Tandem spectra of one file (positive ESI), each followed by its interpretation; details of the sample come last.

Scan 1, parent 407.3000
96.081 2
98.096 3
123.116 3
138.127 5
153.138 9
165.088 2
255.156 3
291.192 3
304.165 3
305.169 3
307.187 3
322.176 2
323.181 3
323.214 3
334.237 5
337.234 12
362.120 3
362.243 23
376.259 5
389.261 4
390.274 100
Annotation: Best formula C22H38N4O3 as [M+H]+; not identified further. Eluted at 7.7 min.
Peak assignments: 138.127 C9H16N+ | 153.138 C9H17N2+ | 334.237 C20H32NO3+ | 337.234 C18H31N3O3+• | 362.243 C20H32N3O3+ | 376.259 C21H34N3O3+ | 390.274 C22H36N3O3+

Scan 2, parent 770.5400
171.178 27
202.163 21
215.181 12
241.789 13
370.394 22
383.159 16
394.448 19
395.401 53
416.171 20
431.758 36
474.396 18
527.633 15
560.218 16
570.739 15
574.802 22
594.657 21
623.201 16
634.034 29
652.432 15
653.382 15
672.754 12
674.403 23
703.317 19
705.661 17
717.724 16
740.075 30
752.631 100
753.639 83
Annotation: Not annotated. Eluted at 7.8 min.

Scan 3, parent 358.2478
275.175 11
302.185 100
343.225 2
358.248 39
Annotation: Ion C21H32N3O2+, likely [M+H]+ of C21H31N3O2; structure open. (p = 0.97). Eluted at 8.0 min.
Peak assignments: 275.175 C16H23N2O2+ | 302.185 C17H24N3O2+ | 358.248 C21H32N3O2+ (precursor)

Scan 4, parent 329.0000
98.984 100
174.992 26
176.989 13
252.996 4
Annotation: Ion C10H14KN2O4S2+, likely [M+K]+ of C10H14N2O4S2; structure open. Likely class: Benzene and substituted derivatives. (p = 1.00). Eluted at 8.4 min.
Peak assignments: 98.984 C2H4KO2+ | 176.989 C6H6KN2S+

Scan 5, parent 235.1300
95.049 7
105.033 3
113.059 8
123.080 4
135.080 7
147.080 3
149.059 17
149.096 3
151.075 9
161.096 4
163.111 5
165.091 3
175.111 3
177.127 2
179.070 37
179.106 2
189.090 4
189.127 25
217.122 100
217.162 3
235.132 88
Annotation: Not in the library, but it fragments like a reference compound (CCC=Cc1oc(O)c2c1CCC=C2) offset by +44.0262 = +C2H4O. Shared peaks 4, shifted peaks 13. That gives C14H18O3 ([M+H]+). Treat the relationship as a lead only. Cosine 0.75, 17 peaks. Eluted at 8.6 min.
Peak assignments: 95.049 C6H7O+ | 105.033 C7H5O+ | 113.059 C6H9O2+ | 123.080 C8H11O+ | 135.080 C9H11O+ | 147.080 C10H11O+ | 149.059 C9H9O2+ | 149.096 C10H13O+ | 151.075 C9H11O2+ | 161.096 C11H13O+ | 163.111 C11H15O+ | 165.091 C10H13O2+ | 175.111 C12H15O+ | 179.070 C10H11O3+ | 189.090 C12H13O2+ | 189.127 C13H17O+ | 217.122 C14H17O2+ | 235.132 C14H19O3+ (precursor)

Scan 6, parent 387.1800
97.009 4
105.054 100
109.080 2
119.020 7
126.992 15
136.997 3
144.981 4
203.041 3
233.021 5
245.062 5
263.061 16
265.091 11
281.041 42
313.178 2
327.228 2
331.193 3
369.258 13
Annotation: No annotation. Eluted at 8.7 min.

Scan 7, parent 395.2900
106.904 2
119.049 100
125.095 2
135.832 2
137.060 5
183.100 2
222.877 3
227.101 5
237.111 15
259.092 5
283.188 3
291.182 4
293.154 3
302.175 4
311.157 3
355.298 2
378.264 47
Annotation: Precursor ion composition C22H39N2O4+; no structure assigned. Eluted at 8.8 min.
Peak assignments: 119.049 C8H7O+ | 137.060 C8H9O2+ | 227.101 C10H15N2O4+ | 237.111 C13H17O4+ | 378.264 C22H36NO4+

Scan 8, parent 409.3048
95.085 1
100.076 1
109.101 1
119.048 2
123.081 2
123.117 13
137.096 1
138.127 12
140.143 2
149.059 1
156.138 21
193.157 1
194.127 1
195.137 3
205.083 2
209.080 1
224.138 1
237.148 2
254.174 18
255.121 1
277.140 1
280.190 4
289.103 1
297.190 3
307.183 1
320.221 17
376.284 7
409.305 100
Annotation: Ion C23H41N2O4+, likely [M+H]+ of C23H40N2O4; structure open. (p = 0.88). Eluted at 9.0 min.
Peak assignments: 95.085 C7H11+ | 100.076 C5H10NO+ | 119.048 C8H7O+ | 123.081 C8H11O+ | 123.117 C9H15+ | 137.096 C9H13O+ | 138.127 C9H16N+ | 140.143 C9H18N+ | 149.059 C9H9O2+ | 156.138 C9H18NO+ | 193.157 C13H21O+ | 195.137 C12H19O2+ | 237.148 C14H21O3+ | 254.174 C14H24NO3+ | 280.190 C16H26NO3+ | 320.221 C19H30NO3+ | 409.305 C23H41N2O4+ (precursor)

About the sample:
Sample origin: Homo sapiens
Instrument: LTQ Orbitrap Velos
Preparation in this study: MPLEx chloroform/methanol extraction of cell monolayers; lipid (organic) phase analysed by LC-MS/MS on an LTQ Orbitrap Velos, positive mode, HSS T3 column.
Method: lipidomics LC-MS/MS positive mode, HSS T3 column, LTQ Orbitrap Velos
Treatment: mock infection
Material: primary human airway epithelial cells
Time: 48 h
Data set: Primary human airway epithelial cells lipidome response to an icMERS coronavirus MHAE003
